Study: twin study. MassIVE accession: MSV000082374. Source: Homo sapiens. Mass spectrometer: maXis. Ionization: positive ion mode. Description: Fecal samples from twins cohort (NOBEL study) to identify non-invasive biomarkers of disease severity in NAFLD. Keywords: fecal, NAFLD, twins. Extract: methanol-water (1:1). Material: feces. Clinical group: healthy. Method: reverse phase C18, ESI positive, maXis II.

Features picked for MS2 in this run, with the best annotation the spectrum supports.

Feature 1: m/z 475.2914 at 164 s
strong (>30%): 229.1544 [C11H21N2O3+]
medium (5-30%): 230.1567 120.0791 219.1469 376.2260 86.0958 [C5H12N+]
weak (<5%): 247.1388 [C9H19N4O4+] 213.1185 473.2127 215.1415 166.0839 231.1606 472.2349 84.0790 473.2825 314.1100 220.1495 83.0843 110.0707 265.1471 161.0597 245.1924
-> Ion C25H39N4O5+, likely [M+H]+ of C25H38N4O5; structure open. Confidence 0.94.
Possible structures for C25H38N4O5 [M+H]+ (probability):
- CCC(C)C(NC(=O)C1CCCN1C(=O)C(Cc1ccccc1)NC(=O)C(N)C(C)C)C(=O)O (in silico) (0.12)
- CC(C)CC(NC(=O)C1CCCN1C(=O)C(Cc1ccccc1)NC(=O)C(N)C(C)C)C(=O)O (in silico) (0.05)
- none of these (0.83)

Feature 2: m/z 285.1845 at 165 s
strong (>30%): 285.1843 [C19H25O2+ (precursor)] 239.1788 [C18H23+ (CH2O2 lost)]
medium (5-30%): 229.1242 267.1757 119.0839 211.1479 [C16H19+ (C3H6O2 lost)] 93.0675 107.0843 [C8H11+ (C11H14O2 lost)] 257.1529 [C17H21O2+ (C2H4 lost)] 197.1324 [C15H17+ (C4H8O2 lost)]
weak (<5%): 240.1815 109.0985 191.1067 [C12H15O2+ (C7H10 lost)] 183.1160 [C14H15+ (C5H10O2 lost)] 155.0852 [C12H11+ (C7H14O2 lost)] 95.0837 230.1227 117.0721 239.1366 169.1011 [C13H13+ (C6H12O2 lost)] 205.1229 142.0713
-> Ion formula C19H25O2+; adduct and structure open. Confidence 0.99.

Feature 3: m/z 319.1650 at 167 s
strong (>30%): 166.0863 [C9H12NO2+ (C8H11NO2 lost)] 194.0806 [C10H12NO3+ (C7H11NO lost)] 148.0751 [C9H10NO+ (C8H13NO3 lost)] 301.1545 [C17H21N2O3+ (H2O lost)] 273.1582 [C16H21N2O2+ (CH2O2 lost)]
medium (5-30%): 291.1702 [C16H23N2O3+ (CO lost)] 319.1628 [C17H23N2O4+ (precursor)] 302.1038 167.0901 256.0958 [C15H14NO3+ (C2H9NO lost)] 259.1427 [C15H19N2O2+ (C2H4O2 lost)] 302.1597 284.0943 258.1162 188.0696 [C11H10NO2+ (C6H13NO2 lost)] 134.0596 [C8H8NO+ (C9H15NO3 lost)] 149.0782 124.0740 195.0804 [C14H11O+ (C3H12N2O3 lost)]
weak (<5%): 231.1513 228.1032 304.1136
-> Ion C17H23N2O4+, likely [M+H]+ of C17H22N2O4; structure open. Confidence 0.93.

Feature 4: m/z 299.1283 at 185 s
strong (>30%): 107.0485 [C7H7O+ (C11H12O3 lost)] 133.0636 [C9H9O+ (C9H10O3 lost)] 263.1070 [C18H15O2+ (2 H2O lost)] 281.1170 [C18H17O3+ (H2O lost)]
medium (5-30%): 299.1251 [C18H19O4+ (precursor)] 145.0645 [C10H9O+ (C8H10O3 lost)] 264.1159 149.0589 [C9H9O2+ (C9H10O2 lost)] 105.0667 159.0748 245.0943 [C18H13O+ (3 H2O lost)] 79.0521 134.0693 282.1227 108.0518 235.1072 253.1296 258.0496
weak (<5%): 121.0647 [C8H9O+ (C10H10O3 lost)] 248.0847 180.0751 117.0755
-> Tentative: Enterolactone (C18H18O4, [M+H]+), O=C1OCC(Cc2cccc(O)c2)C1Cc1cccc(O)c1, or a close isomer.

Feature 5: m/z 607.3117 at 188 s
strong (>30%): 589.3012 [C33H41N4O6+ (H2O lost)] 590.3008 291.1707 [C16H23N2O3+] 299.1367 [C17H19N2O3+] 480.2142 [C31H30NO4+ (C2H13N3O3 lost)]
medium (5-30%): 346.1896 [C22H24N3O+] 166.0869 293.1830 [C16H25N2O3+] 587.2855 301.1526 [C17H21N2O3+] 464.2185 465.2228 [C28H33O6+ (C5H10N4O lost)] 588.2846 481.2173 148.0762 406.2141 303.1721 [C22H23O+] 348.2091 466.2253 245.1345 452.2081 333.1786 [C18H25N2O4+]
-> Ion C33H43N4O7+, likely [M+H]+ of C33H42N4O7; structure open. Likely class: Tetrapyrroles and derivatives. Confidence 0.94.

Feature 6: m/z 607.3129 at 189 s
strong (>30%): 166.0853 [C9H12NO2+] 480.2122 589.3019 [C33H41N4O6+ (H2O lost)] 291.1694 [C16H23N2O3+] 293.1855 [C16H25N2O3+] 587.2849 299.1357 [C14H21NO6+•]
medium (5-30%): 148.0756 [C9H10NO+] 588.2911 [C33H40N4O6+•] 590.3046 464.2178 168.1017 [C9H14NO2+] 607.3064 301.1553 150.0919 481.2171 465.2213 [C26H31N3O5+•] 273.1614 [C21H21+] 452.2142 [C25H30N3O5+ (C8H13NO2 lost)] 346.1942 [C15H28N3O6+] 292.1757 482.2188
-> Ion C33H43N4O7+, likely [M+H]+ of C33H42N4O7; structure open. Confidence 0.96.

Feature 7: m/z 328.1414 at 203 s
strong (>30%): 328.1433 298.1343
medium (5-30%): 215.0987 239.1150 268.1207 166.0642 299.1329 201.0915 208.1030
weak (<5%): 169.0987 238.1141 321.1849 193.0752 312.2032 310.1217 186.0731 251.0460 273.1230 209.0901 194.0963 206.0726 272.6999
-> No annotation.

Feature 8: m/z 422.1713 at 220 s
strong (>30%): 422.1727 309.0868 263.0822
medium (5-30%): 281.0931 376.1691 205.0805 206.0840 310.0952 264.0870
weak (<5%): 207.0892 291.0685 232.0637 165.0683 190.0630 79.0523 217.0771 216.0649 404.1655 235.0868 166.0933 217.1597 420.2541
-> Unknown.

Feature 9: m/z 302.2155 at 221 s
strong (>30%): 165.1633 [C12H21+ (C4H11NO2S lost)] 189.1635 [C14H21+ (C2H11NO2S lost)] 285.1883 [C16H29O2S+ (NH3 lost)] 207.1723 [C14H23O+ (C2H9NOS lost)]
medium (5-30%): 302.2155 [C16H32NO2S+ (precursor)] 208.1785 166.1678 286.1936 109.0988 190.1665 81.0687 [C6H9+] 147.1161 [C11H15+ (C5H17NO2S lost)] 225.1840 [C14H25O2+ (C2H7NS lost)]
weak (<5%): 133.0995 97.1005 [C7H13+] 161.1306 123.1176 164.1548 111.1163 95.0838 163.1456 111.0730
-> Ion formula C16H32NO2S+; adduct and structure open. Confidence 0.97.

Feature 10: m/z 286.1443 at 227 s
strong (>30%): 286.1441 [C17H20NO3+ (precursor)] 201.0547 [C12H9O3+ (*C(=O)C=CC=Cc1ccc2c(c1)OCO2)]
medium (5-30%): 135.0437 [C8H7O2+ (C9H13NO lost)]
weak (<5%): 115.0531 [C9H7+ (C8H13NO3 lost)] 143.0487 [C10H7O+ (C7H13NO2 lost)] 202.0587 171.0442 [C11H7O2+ (C6H13NO lost)] 112.0752 [C6H10NO+ (*C(=O)N1CCCCC1)] 159.0426 [C10H7O2+ (C7H13NO lost)] 173.0559 116.0572
-> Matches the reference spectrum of Piperine. Formula C17H19NO3, ion [M+H]+, structure O=C(C=CC=Cc1ccc2c(c1)OCO2)N1CCCCC1.

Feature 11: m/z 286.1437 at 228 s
strong (>30%): 286.1439 [C17H20NO3+ (precursor)] 201.0542 [C12H9O3+ (*C(=O)C=CC=Cc1ccc2c(c1)OCO2)]
medium (5-30%): 115.0536 [C9H7+ (C8H13NO3 lost)] 135.0432 [C8H7O2+ (C9H13NO lost)] 143.0481 [C10H7O+ (C7H13NO2 lost)] 202.0570 171.0444
weak (<5%): 173.0589 [C11H9O2+ (*C=CC=Cc1ccc2c(c1)OCO2)] 112.0752 [C6H10NO+ (*C(=O)N1CCCCC1)] 159.0426 [C10H7O2+ (C7H13NO lost)] 151.0983 86.0950
-> [M+H]+ of Piperine (C17H19NO3); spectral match. O=C(C=CC=Cc1ccc2c(c1)OCO2)N1CCCCC1. Class: Alkaloids and derivatives.

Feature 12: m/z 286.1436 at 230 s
strong (>30%): 286.1438 [C17H20NO3+ (precursor)] 201.0541 [C12H9O3+ (*C(=O)C=CC=Cc1ccc2c(c1)OCO2)]
weak (<5%): 135.0431 [C8H7O2+ (C9H13NO lost)] 115.0535 [C9H7+ (C8H13NO3 lost)] 143.0472 202.0573 171.0445 173.0591 [C11H9O2+ (*C=CC=Cc1ccc2c(c1)OCO2)] 112.0762 [C6H10NO+ (*C(=O)N1CCCCC1)] 159.0443 [C10H7O2+ (C7H13NO lost)] 116.0582
-> C17H19NO3, seen as [M+H]+. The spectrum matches Piperine, O=C(C=CC=Cc1ccc2c(c1)OCO2)N1CCCCC1 (MSI level 2).

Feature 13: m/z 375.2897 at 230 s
strong (>30%): 357.2790 [C24H37O2+ (H2O lost)]
medium (5-30%): 147.1166 [C11H15+] 358.2724 149.1304 95.0842 [C7H11+] 359.2766 79.0530 [C6H7+] 215.1810 195.1367 [C12H19O2+ (C12H20O lost)] 133.1012 [C10H13+] 159.1136 201.1656 305.2922 135.1181 107.0836 119.0847 [C9H11+] 190.1663 93.0752 193.0989 121.0994 284.1692 325.0839
-> Ion formula C24H39O3+; adduct and structure open. Confidence 1.00.

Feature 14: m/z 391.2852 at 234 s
strong (>30%): 355.2638 [C24H35O2+ (2 H2O lost)] 309.2583 [C23H33+ (CH6O4 lost)] 373.2751
medium (5-30%): 337.2544 356.2675 310.2626 374.2785 145.1008 [C11H13+] 215.1798 [C16H23+ (C8H16O4 lost)] 391.2855 [C24H39O4+ (precursor)] 327.2691 199.1495 245.1553 319.2437 338.2564
weak (<5%): 201.1632 [C15H21+ (C9H18O4 lost)] 149.1330 213.1647 227.1805 357.2722 133.1007 147.1166
-> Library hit: 12-Ketolithocholic acid; C24H38O4; [M+H]+; C12(C)CCC(O)CC1CCC1C2CC(=O)C2(C)C(C(C)CCC(=O)O)CCC12.

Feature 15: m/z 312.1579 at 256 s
strong (>30%): 141.0687 [C11H9+ (C8H13NO3 lost)] 227.0686 [C14H11O3+ (C5H11N lost)] 169.0635 [C12H9O+ (C7H13NO2 lost)]
medium (5-30%): 312.1601 [C19H22NO3+ (precursor)] 115.0527 112.0737 199.0742 [C13H11O2+ (C6H11NO lost)] 103.0530 [C8H7+] 170.0671 228.0734 131.0459 197.0582 [C13H9O2+ (C6H13NO lost)] 86.0965 [C5H12N+] 159.0408 84.0812 [C5H10N+] 142.0725 132.0510 138.0888 135.0417
weak (<5%): 116.0551 115.0987 160.0473
-> Ion formula C19H22NO3+; adduct and structure open. Confidence 1.00.

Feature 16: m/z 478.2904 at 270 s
strong (>30%): 337.2745
medium (5-30%): 338.2755 460.2880 475.3022 478.2901 [C23H45NO7P+ (precursor)] 165.0923 155.0108 216.0629 [C5H15NO6P+] 417.2388 [C21H38O6P+ (C2H7NO lost)] 95.0896 173.0206 [C3H10O6P+] 111.1115 306.2681 133.0961 161.0649 87.0400 146.0619 179.0697 [C10H11O3+] 200.0294 145.0843 166.0614 263.2125
-> lysophosphatidylethanolamine; LPE 18:2; C23H44NO7P; [M+H]+.

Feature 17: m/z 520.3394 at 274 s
strong (>30%): 520.3389 [C26H51NO7P+ (precursor)] 184.0724 [C5H15NO4P+] 104.1059 [C5H14NO+]
medium (5-30%): 124.9978 86.0967 [C5H12N+] 502.3335
weak (<5%): 185.0748 503.3282 337.2758
-> [M+H]+ of LPC 18:2, C26H50NO7P (rule-based lipid annotation).

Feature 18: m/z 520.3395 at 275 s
strong (>30%): 520.3384 [C26H51NO7P+ (precursor)] 184.0730 [C5H15NO4P+] 104.1052
medium (5-30%): 124.9984 [C2H6O4P+] 86.0943 185.0736
weak (<5%): 83.0901 517.3142 337.2894 367.2713 404.0843 126.0048 502.3196 253.0791 98.9831 105.0692 496.0678 270.1468 307.0769 160.9415 378.6974 302.3122
-> LPC 18:2, C26H50NO7P, [M+H]+; lysophosphatidylcholine by its class-specific fragments. The chain is known only by its carbons and double bonds.

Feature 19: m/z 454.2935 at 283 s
strong (>30%): 313.2738 [C19H37O3+ (C2H8NO4P lost)]
medium (5-30%): 454.2917 [C21H45NO7P+ (precursor)] 314.2781 282.2778 [C18H36NO+ (C3H9O6P lost)] 436.2848 439.3580 393.2427
weak (<5%): 95.0849 [C7H11+] 216.0651 98.9835 [H4O4P+] 421.3490 437.2866 263.1999 173.0211 207.1759 149.1310 155.0090 283.2804 219.1724 440.3635 107.0835 239.2360
-> Lipid: LPE 16:0 (C21H44NO7P, [M+H]+).

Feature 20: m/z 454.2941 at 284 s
strong (>30%): 313.2744
medium (5-30%): 314.2781 282.2799 393.2395 [C19H38O6P+ (C2H7NO lost)] 436.2824 [C21H43NO6P+ (H2O lost)] 216.0607
weak (<5%): 454.2931 [C21H45NO7P+ (precursor)] 155.0086 219.1717 439.3561 203.1767
-> Lipid: LPE 16:0 (C21H44NO7P, [M+H]+).

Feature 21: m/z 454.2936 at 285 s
strong (>30%): 313.2748
medium (5-30%): 314.2778 454.2938 [C21H45NO7P+ (precursor)] 282.2794 [C18H36NO+ (C3H9O6P lost)] 393.2431 436.2828 [C21H43NO6P+ (H2O lost)] 216.0640
weak (<5%): 155.0087 439.3572 239.2373 219.1755 315.2804 193.1585
-> lysophosphatidylethanolamine; LPE 16:0; C21H44NO7P; [M+H]+.

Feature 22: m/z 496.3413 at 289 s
strong (>30%): 496.3411 [C24H51NO7P+ (precursor)] 184.0734 [C5H15NO4P+]
medium (5-30%): 104.1068 [C5H14NO+] 478.3333
weak (<5%): 124.9979 185.0753 86.0959 [C5H12N+] 165.0910 [C10H13O2+] 155.0109 439.3225 258.1146 173.0197 105.1102 457.3376 479.3353 440.3371
-> Lipid: LPC 16:0 (C24H50NO7P, [M+H]+).

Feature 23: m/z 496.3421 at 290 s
strong (>30%): 496.3412 [C24H51NO7P+ (precursor)] 184.0745 [C12H10NO+] 104.1066 [C5H14NO+]
medium (5-30%): 125.0004 478.3306
weak (<5%): 439.3266 86.0966 [C5H12N+] 185.0740 165.0900 98.9835 313.2700 457.3308 155.0134 105.1092 458.3369 205.1247
-> [M+H]+ of LPC 16:0, C24H50NO7P; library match, given at the level the spectrum supports. Compound class: lysophosphatidylcholine.

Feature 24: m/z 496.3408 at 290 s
strong (>30%): 496.3417 [C24H51NO7P+ (precursor)] 184.0725 [C5H15NO4P+] 104.1062 [C5H14NO+]
medium (5-30%): 478.3323 165.0903 [C10H13O2+] 86.0946
weak (<5%): 124.9944 155.0073 439.3235 185.0772 189.0955 258.1067 325.2741 [C20H37O3+ (C4H14NO4P lost)] 105.1099 313.2714 [C19H37O3+ (C5H14NO4P lost)] 229.0445 440.3285 145.1008 166.0633 181.0253 261.1953 95.0835
-> Fragments are those of a lysophosphatidylcholine. Mass fits LPC 16:0, C24H50NO7P, as [M+H]+.

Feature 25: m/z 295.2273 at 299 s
strong (>30%): 179.1431 [C12H19O+ (C6H12O2 lost)] 277.2153 [C18H29O2+ (H2O lost)] 99.0793 [C6H11O+ (C12H20O2 lost)]
medium (5-30%): 135.1171 [C10H15+ (C8H16O3 lost)] 161.1347 107.0857 [C8H11+ (C10H20O3 lost)] 278.2238 [C18H30O2+•] 95.0812 259.2036 [C18H27O+ (2 H2O lost)] 163.1137 235.1675 [C15H23O2+ (C3H8O lost)] 249.2268 137.0949 [C9H13O+ (C9H18O2 lost)] 137.1327 [C10H17+ (C8H14O3 lost)] 79.0521 109.0995 163.1466 [C12H19+ (C6H12O3 lost)] 293.2099 107.0468 147.1159 [C11H15+ (C7H16O3 lost)] 168.0169 151.1671
-> Ion C18H31O3+, likely [M+H]+ of C18H30O3; structure open. Confidence 0.91.
